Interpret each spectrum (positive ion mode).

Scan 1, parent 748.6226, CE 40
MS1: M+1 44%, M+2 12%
Peak: 748.622 / 22 <C42H87NO7P+ (precursor)> | Peak: 607.559 / 26 | Peak: 184.074 / 999 <C5H15NO4P+> | Peak: 125.000 / 194 <C2H6O4P+> | Peak: 104.108 / 25 | Peak: 98.985 / 26 | Peak: 86.097 / 282 <C5H12N+> | Peak: 71.074 / 26 | Peak: 60.082 / 61 <C3H10N+>
ID: Level 3: PC O-34:0 | C42H86NO7P | [M+H]+. RT = 394 s

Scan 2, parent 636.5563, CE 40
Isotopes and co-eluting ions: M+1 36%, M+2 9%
Peak: 601.520 / 425 | Peak: 339.290 / 999 | Peak: 337.274 / 846 | Peak: 109.102 / 212 <C8H13+> | Peak: 95.086 / 508 <C7H11+> | Peak: 83.086 / 304 <C6H11+> | Peak: 81.071 / 567 <C6H9+> | Peak: 69.071 / 504 <C5H9+> | Peak: 67.055 / 539 <C5H7+> | Peak: 55.055 / 389 <C4H7+>
ID: DG 18:1_18:2, C39H70O5, [M+NH4]+; diacylglycerol by its class-specific fragments. RT = 395 s

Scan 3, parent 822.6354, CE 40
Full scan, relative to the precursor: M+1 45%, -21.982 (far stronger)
Peak: 822.636 / 108 <C46H90NNaO7P+ (precursor)> | Peak: 763.564 / 136 <C43H81NaO7P+ loss of C3H9N> | Peak: 184.074 / 999 | Peak: 146.982 / 175 <C2H5NaO4P+> | Peak: 125.000 / 204 | Peak: 86.097 / 591 <C5H12N+> | Peak: 71.086 / 104 <C5H11+> | Peak: 71.074 / 99 | Peak: 69.071 / 89 <C5H9+> | Peak: 57.071 / 209 <C4H9+>
ID: The ion is C46H90NNaO7P+. Class: Glycerophospholipids. Another ion of the same compound would help confirm this. RT = 405 s

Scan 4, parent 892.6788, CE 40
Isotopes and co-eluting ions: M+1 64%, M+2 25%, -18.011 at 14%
Peak: 892.681 / 21 <C52H95NO8P+ (precursor)> | Peak: 184.074 / 999 <C5H15NO4P+> | Peak: 125.000 / 198 <C2H6O4P+> | Peak: 104.108 / 22 | Peak: 98.985 / 33 | Peak: 86.097 / 286 <C5H12N+> | Peak: 71.074 / 35
ID: phosphatidylcholine; PC 44:5; C52H94NO8P; [M+H]+. RT = 401 s

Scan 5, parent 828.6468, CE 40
Peak: 184.074 / 999 <C5H15NO4P+> | Peak: 125.000 / 183 <C2H6O4P+> | Peak: 98.985 / 30 | Peak: 86.097 / 278 <C5H12N+> | Peak: 71.074 / 31 | Peak: 60.082 / 63 <C3H10N+>
ID: The ion is C47H91NO8P+. Class: Glycerophospholipids. RT = 403 s

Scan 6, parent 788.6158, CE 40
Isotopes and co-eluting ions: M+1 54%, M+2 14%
Peak: 184.073 / 999 <C5H15NO4P+> | Peak: 125.000 / 197 <C2H6O4P+> | Peak: 98.985 / 26 | Peak: 86.097 / 281 <C5H12N+> | Peak: 71.074 / 28 | Peak: 60.082 / 60 <C3H10N+>
ID: Fragments are those of a phosphatidylcholine. Mass fits PC 36:1, C44H86NO8P, as [M+H]+. RT = 394 s

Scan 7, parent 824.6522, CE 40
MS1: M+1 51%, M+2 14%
Peak: 184.074 / 999 <C5H15NO4P+> | Peak: 125.000 / 162 <C2H6O4P+> | Peak: 98.985 / 25 | Peak: 86.097 / 231 <C5H12N+> | Peak: 71.074 / 25 | Peak: 60.082 / 50 <C3H10N+>
ID: Level 3: PC O-40:4 | C48H90NO7P | [M+H]+. RT = 394 s

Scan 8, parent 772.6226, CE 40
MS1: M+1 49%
Peak: 631.567 / 154 | Peak: 184.074 / 999 <C5H15NO4P+> | Peak: 125.000 / 212 <C2H6O4P+> | Peak: 95.086 / 51 <C7H11+> | Peak: 86.097 / 316 <C5H12N+> | Peak: 81.071 / 61 <C6H9+> | Peak: 67.055 / 55 <C5H7+> | Peak: 60.082 / 60 <C3H10N+> | Peak: 57.071 / 38 | Peak: 55.055 / 33
ID: Level 3: PC O-36:2 | C44H86NO7P | [M+H]+. RT = 402 s

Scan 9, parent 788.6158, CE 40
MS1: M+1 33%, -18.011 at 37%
Peak: 185.077 / 25 | Peak: 184.074 / 999 <C5H15NO4P+> | Peak: 125.000 / 185 <C2H6O4P+> | Peak: 98.985 / 27 | Peak: 86.097 / 272 <C5H12N+> | Peak: 71.074 / 28 | Peak: 60.082 / 60 <C3H10N+>
ID: Fragments are those of a phosphatidylcholine. Mass fits PC 36:1, C44H86NO8P, as [M+H]+. RT = 403 s

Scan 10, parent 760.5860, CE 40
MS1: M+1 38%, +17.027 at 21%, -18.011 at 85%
Peak: 184.074 / 999 <C5H15NO4P+> | Peak: 125.000 / 197 <C2H6O4P+> | Peak: 98.985 / 24 | Peak: 86.097 / 279 <C5H12N+> | Peak: 71.074 / 27 | Peak: 60.082 / 56 <C3H10N+>
ID: Fragments are those of a phosphatidylcholine. Mass fits PC 34:1, C42H82NO8P, as [M+H]+. RT = 396 s

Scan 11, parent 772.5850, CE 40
Peak: 631.566 / 31 | Peak: 184.074 / 999 <C5H15NO4P+> | Peak: 125.000 / 204 <C2H6O4P+> | Peak: 98.985 / 29 | Peak: 86.097 / 302 <C5H12N+> | Peak: 71.074 / 31 | Peak: 60.082 / 63 <C3H10N+>
ID: Ion formula probably C43H83NO8P+. RT = 393 s

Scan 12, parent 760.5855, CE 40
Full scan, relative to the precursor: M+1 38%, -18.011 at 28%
Peak: 619.567 / 74 | Peak: 184.074 / 999 <C5H15NO4P+> | Peak: 125.000 / 193 <C2H6O4P+> | Peak: 104.107 / 24 | Peak: 98.985 / 29 | Peak: 95.086 / 25 | Peak: 86.097 / 292 <C5H12N+> | Peak: 81.071 / 27 | Peak: 71.074 / 25 | Peak: 60.082 / 62 <C3H10N+>
ID: The ion is C42H83NO8P+. Class: Glycerophospholipids. RT = 401 s

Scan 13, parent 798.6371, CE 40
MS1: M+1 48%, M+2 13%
Peak: 184.074 / 999 <C5H15NO4P+> | Peak: 125.000 / 239 <C2H6O4P+> | Peak: 104.108 / 26 | Peak: 98.985 / 34 | Peak: 86.097 / 338 <C5H12N+> | Peak: 71.074 / 36 | Peak: 60.082 / 69 <C3H10N+>
ID: Lipid: PC O-38:3 (C46H88NO7P, [M+H]+). RT = 396 s

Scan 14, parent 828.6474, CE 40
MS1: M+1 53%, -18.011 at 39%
Peak: 185.077 / 22 | Peak: 184.074 / 999 <C5H15NO4P+> | Peak: 125.000 / 193 <C2H6O4P+> | Peak: 98.985 / 28 | Peak: 86.097 / 291 <C5H12N+> | Peak: 71.074 / 31 | Peak: 60.082 / 59 <C3H10N+>
ID: The ion is C47H91NO8P+. RT = 394 s

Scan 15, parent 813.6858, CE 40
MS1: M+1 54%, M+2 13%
Peak: 184.074 / 999 <C5H15NO4P+> | Peak: 125.000 / 199 <C2H6O4P+> | Peak: 104.108 / 22 | Peak: 98.985 / 23 | Peak: 86.097 / 278 <C5H12N+> | Peak: 71.074 / 26 | Peak: 60.082 / 58 <C3H10N+>
ID: Level 3: SM 42:2;O2 | C47H93N2O6P | [M+H]+. RT = 401 s

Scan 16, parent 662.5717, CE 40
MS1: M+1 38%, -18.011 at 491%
Peak: 363.290 / 812 | Peak: 339.290 / 999 | Peak: 95.086 / 579 <C7H11+> | Peak: 93.070 / 463 <C7H9+> | Peak: 83.086 / 271 <C6H11+> | Peak: 81.071 / 670 <C6H9+> | Peak: 79.055 / 380 <C6H7+> | Peak: 69.071 / 512 <C5H9+> | Peak: 67.055 / 684 <C5H7+> | Peak: 55.055 / 381 <C4H7+>
ID: Lipid: DG 18:1_20:3 (C41H72O5, [M+NH4]+). RT = 404 s

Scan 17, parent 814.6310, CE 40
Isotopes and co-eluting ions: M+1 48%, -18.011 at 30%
Peak: 185.077 / 40 | Peak: 184.074 / 999 <C5H15NO4P+> | Peak: 125.000 / 196 <C2H6O4P+> | Peak: 104.108 / 20 | Peak: 98.985 / 29 | Peak: 86.097 / 283 <C5H12N+> | Peak: 71.074 / 31 | Peak: 60.082 / 61 <C3H10N+>
ID: PC 38:2, C46H88NO8P, [M+H]+; phosphatidylcholine by its class-specific fragments. RT = 396 s

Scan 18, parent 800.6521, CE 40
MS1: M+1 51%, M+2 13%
Peak: 184.074 / 999 <C5H15NO4P+> | Peak: 125.000 / 177 <C2H6O4P+> | Peak: 104.108 / 21 | Peak: 98.985 / 23 | Peak: 86.097 / 255 <C5H12N+> | Peak: 71.074 / 28 | Peak: 60.082 / 49 <C3H10N+>
ID: Lipid: PC O-38:2 (C46H90NO7P, [M+H]+). RT = 405 s

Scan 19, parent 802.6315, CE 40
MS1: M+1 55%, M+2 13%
Peak: 184.073 / 999 <C5H15NO4P+> | Peak: 125.000 / 194 <C2H6O4P+> | Peak: 104.108 / 21 | Peak: 98.985 / 26 | Peak: 86.097 / 290 <C5H12N+> | Peak: 71.074 / 32 | Peak: 60.082 / 62 <C3H10N+>
ID: phosphatidylcholine; PC 37:1; C45H88NO8P; [M+H]+. Only the total of carbons and double bonds is known. RT = 394 s

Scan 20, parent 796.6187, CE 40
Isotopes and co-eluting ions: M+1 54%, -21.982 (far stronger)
Peak: 796.621 / 435 <C44H88NNaO7P+ (precursor)> | Peak: 737.547 / 653 | Peak: 184.074 / 468 | Peak: 146.982 / 477 <C2H5NaO4P+> | Peak: 86.097 / 999 <C5H12N+> | Peak: 85.102 / 268 <C6H13+> | Peak: 71.086 / 474 <C5H11+> | Peak: 71.074 / 189 | Peak: 57.071 / 741 <C4H9+> | Peak: 57.034 / 212 <C3H5O+>
ID: Lipid PC O-36:1 (C44H88NO7P, [M+Na]+); chains and positions are not fixed. Another ion of the same compound would help confirm this. RT = 405 s

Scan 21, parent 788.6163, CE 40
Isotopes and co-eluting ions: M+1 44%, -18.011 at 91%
Peak: 185.077 / 30 | Peak: 184.074 / 999 <C5H15NO4P+> | Peak: 125.000 / 204 <C2H6O4P+> | Peak: 98.985 / 28 | Peak: 86.097 / 276 <C5H12N+> | Peak: 71.074 / 32 | Peak: 60.082 / 59 <C3H10N+>
ID: phosphatidylcholine; PC 36:1; C44H86NO8P; [M+H]+. RT = 399 s

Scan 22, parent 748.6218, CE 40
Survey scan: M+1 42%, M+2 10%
Peak: 748.624 / 21 <C42H87NO7P+ (precursor)> | Peak: 184.074 / 999 <C5H15NO4P+> | Peak: 125.000 / 159 <C2H6O4P+> | Peak: 86.097 / 234 <C5H12N+> | Peak: 71.074 / 20 | Peak: 60.082 / 55 <C3H10N+>
ID: Level 3: PC O-34:0 | C42H86NO7P | [M+H]+. RT = 403 s

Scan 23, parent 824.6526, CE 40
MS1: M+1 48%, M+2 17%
Peak: 184.074 / 999 <C5H15NO4P+> | Peak: 125.000 / 206 <C2H6O4P+> | Peak: 104.108 / 24 | Peak: 98.985 / 29 | Peak: 86.097 / 295 <C5H12N+> | Peak: 71.074 / 33 | Peak: 60.082 / 61 <C3H10N+>
ID: [M+H]+ of PC O-40:4, C48H90NO7P (rule-based lipid annotation). RT = 404 s

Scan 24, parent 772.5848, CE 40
Peak: 631.567 / 188 | Peak: 184.074 / 999 <C5H15NO4P+> | Peak: 125.000 / 192 <C2H6O4P+> | Peak: 95.086 / 50 <C7H11+> | Peak: 86.097 / 299 <C5H12N+> | Peak: 81.071 / 61 <C6H9+> | Peak: 67.055 / 60 <C5H7+> | Peak: 60.082 / 62 <C3H10N+> | Peak: 57.071 / 41 <C4H9+> | Peak: 55.055 / 33
ID: The ion is C43H83NO8P+. Class: Glycerophospholipids. RT = 402 s

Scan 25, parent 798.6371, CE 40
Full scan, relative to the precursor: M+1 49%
Peak: 798.633 / 24 <C46H89NO7P+ (precursor)> | Peak: 657.582 / 32 | Peak: 184.074 / 999 <C5H15NO4P+> | Peak: 125.000 / 178 <C2H6O4P+> | Peak: 98.985 / 25 | Peak: 86.097 / 274 <C5H12N+> | Peak: 71.074 / 30 | Peak: 60.082 / 57 <C3H10N+>
ID: ether phosphatidylcholine; PC O-38:3; C46H88NO7P; [M+H]+. RT = 405 s

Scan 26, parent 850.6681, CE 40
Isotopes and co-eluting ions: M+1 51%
Peak: 184.074 / 999 <C5H15NO4P+> | Peak: 125.000 / 214 <C2H6O4P+> | Peak: 104.108 / 23 | Peak: 98.985 / 29 | Peak: 86.097 / 306 <C5H12N+> | Peak: 71.074 / 35 | Peak: 60.082 / 62 <C3H10N+>
ID: ether phosphatidylcholine; PC O-42:5; C50H92NO7P; [M+H]+. RT = 402 s

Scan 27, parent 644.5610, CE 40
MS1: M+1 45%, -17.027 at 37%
Peak: 131.086 / 519 <C10H11+> | Peak: 117.070 / 467 <C9H9+> | Peak: 105.071 / 567 <C8H9+> | Peak: 91.055 / 992 <C7H7+> | Peak: 81.071 / 654 <C6H9+> | Peak: 79.055 / 580 <C6H7+> | Peak: 71.086 / 590 <C5H11+> | Peak: 67.055 / 750 <C5H7+> | Peak: 57.071 / 999 <C4H9+> | Peak: 57.034 / 595 <C3H5O+>
ID: The ion is C41H74NO4+. RT = 403 s

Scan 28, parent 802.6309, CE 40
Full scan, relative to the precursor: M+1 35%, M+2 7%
Peak: 185.077 / 23 | Peak: 184.074 / 999 <C5H15NO4P+> | Peak: 125.000 / 216 <C2H6O4P+> | Peak: 104.108 / 21 | Peak: 98.985 / 28 | Peak: 86.097 / 304 <C5H12N+> | Peak: 71.074 / 36 | Peak: 60.082 / 65 <C3H10N+>
ID: PC 37:1, C45H88NO8P, [M+H]+; phosphatidylcholine by its class-specific fragments. RT = 399 s

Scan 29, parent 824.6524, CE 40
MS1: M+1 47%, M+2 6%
Peak: 184.074 / 999 <C5H15NO4P+> | Peak: 125.000 / 192 <C2H6O4P+> | Peak: 104.108 / 23 | Peak: 98.985 / 26 | Peak: 86.097 / 285 <C5H12N+> | Peak: 71.074 / 33 | Peak: 60.082 / 62 <C3H10N+>
ID: Lipid: PC O-40:4 (C48H90NO7P, [M+H]+). Sum composition; the individual chains are not resolved. RT = 399 s

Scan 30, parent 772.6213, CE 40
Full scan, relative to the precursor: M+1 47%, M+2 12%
Peak: 631.569 / 21 | Peak: 184.074 / 999 <C5H15NO4P+> | Peak: 125.000 / 225 <C2H6O4P+> | Peak: 104.108 / 22 | Peak: 98.985 / 26 | Peak: 86.097 / 331 <C5H12N+> | Peak: 71.074 / 37 | Peak: 60.082 / 66 <C3H10N+>
ID: Lipid: PC O-36:2 (C44H86NO7P, [M+H]+). RT = 393 s

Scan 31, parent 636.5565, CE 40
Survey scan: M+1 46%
Peak: 339.290 / 999 | Peak: 337.275 / 278 <C21H37O3+> | Peak: 313.274 / 355 | Peak: 95.086 / 430 <C7H11+> | Peak: 83.086 / 255 <C6H11+> | Peak: 81.071 / 475 <C6H9+> | Peak: 69.071 / 310 <C5H9+> | Peak: 67.055 / 467 <C5H7+> | Peak: 57.071 / 259 <C4H9+> | Peak: 55.055 / 288 <C4H7+>
ID: Level 3: DG 36:3 | C39H70O5 | [M+NH4]+. Sum composition; the individual chains are not resolved. RT = 405 s

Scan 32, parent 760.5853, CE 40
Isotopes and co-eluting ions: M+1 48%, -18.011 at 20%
Peak: 619.567 / 97 | Peak: 184.074 / 999 <C5H15NO4P+> | Peak: 125.000 / 185 <C2H6O4P+> | Peak: 98.985 / 22 | Peak: 95.086 / 24 | Peak: 86.097 / 270 <C5H12N+> | Peak: 71.074 / 29 | Peak: 69.071 / 23 | Peak: 60.082 / 56 <C3H10N+> | Peak: 57.071 / 28
ID: The ion is C42H83NO8P+. Class: Glycerophospholipids. RT = 405 s

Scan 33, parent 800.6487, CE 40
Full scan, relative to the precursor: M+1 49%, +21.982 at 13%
Peak: 185.077 / 43 | Peak: 184.073 / 999 <C5H15NO4P+> | Peak: 125.000 / 206 <C2H6O4P+> | Peak: 104.108 / 23 | Peak: 98.985 / 31 | Peak: 86.097 / 288 <C5H12N+> | Peak: 71.074 / 34 | Peak: 60.082 / 62 <C3H10N+>
ID: Lipid PC O-38:2 (C46H90NO7P, [M+H]+); chains and positions are not fixed. RT = 400 s

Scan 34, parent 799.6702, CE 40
Peak: 185.077 / 84 | Peak: 184.074 / 999 <C5H15NO4P+> | Peak: 125.000 / 219 <C2H6O4P+> | Peak: 104.108 / 26 | Peak: 98.985 / 32 | Peak: 87.100 / 25 | Peak: 86.097 / 322 <C5H12N+> | Peak: 71.074 / 36 | Peak: 60.082 / 69 <C3H10N+>
ID: The ion is C46H92N2O6P+. RT = 397 s

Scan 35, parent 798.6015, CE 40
Peak: 657.582 / 32 | Peak: 184.073 / 999 <C5H15NO4P+> | Peak: 125.000 / 210 <C2H6O4P+> | Peak: 98.985 / 31 | Peak: 86.097 / 307 <C5H12N+> | Peak: 71.074 / 35 | Peak: 60.082 / 60 <C3H10N+>
ID: Ion formula probably C45H85NO8P+. RT = 405 s

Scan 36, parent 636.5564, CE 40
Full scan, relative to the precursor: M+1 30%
Peak: 601.520 / 366 | Peak: 339.290 / 999 | Peak: 337.274 / 502 | Peak: 313.274 / 438 | Peak: 95.086 / 680 <C7H11+> | Peak: 83.086 / 383 <C6H11+> | Peak: 81.071 / 770 <C6H9+> | Peak: 69.071 / 576 <C5H9+> | Peak: 67.055 / 770 <C5H7+> | Peak: 55.055 / 480 <C4H7+>
ID: Fragments are those of a diacylglycerol. Mass fits DG 36:3, C39H70O5, as [M+NH4]+. Only the total of carbons and double bonds is known. RT = 400 s

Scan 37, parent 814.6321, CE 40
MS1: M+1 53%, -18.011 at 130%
Peak: 185.077 / 58 | Peak: 184.074 / 999 <C5H15NO4P+> | Peak: 125.000 / 201 <C2H6O4P+> | Peak: 104.108 / 21 | Peak: 98.985 / 26 | Peak: 86.097 / 281 <C5H12N+> | Peak: 71.074 / 29 | Peak: 60.082 / 64 <C3H10N+>
ID: Lipid: PC 38:2 (C46H88NO8P, [M+H]+). RT = 401 s

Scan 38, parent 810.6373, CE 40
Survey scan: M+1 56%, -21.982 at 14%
Peak: 184.074 / 999 <C5H15NO4P+> | Peak: 125.000 / 198 <C2H6O4P+> | Peak: 98.985 / 30 | Peak: 86.097 / 316 <C5H12N+> | Peak: 71.074 / 38 | Peak: 60.082 / 64 <C3H10N+>
ID: The ion is C47H89NO7P+. Class: Glycerophospholipids. RT = 398 s

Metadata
Organism or sample type: Homo sapiens
Instrument: Thermo Q Exactive HF hybrid Orbitrap
Time: 4 days
Treatment: mock infection (DMEM only)
Material: A549 cells
Strain: A549
Dataset: Evolutionary genomics identifies host-directed therapeutics to treat intracellular bacterial infections
Repository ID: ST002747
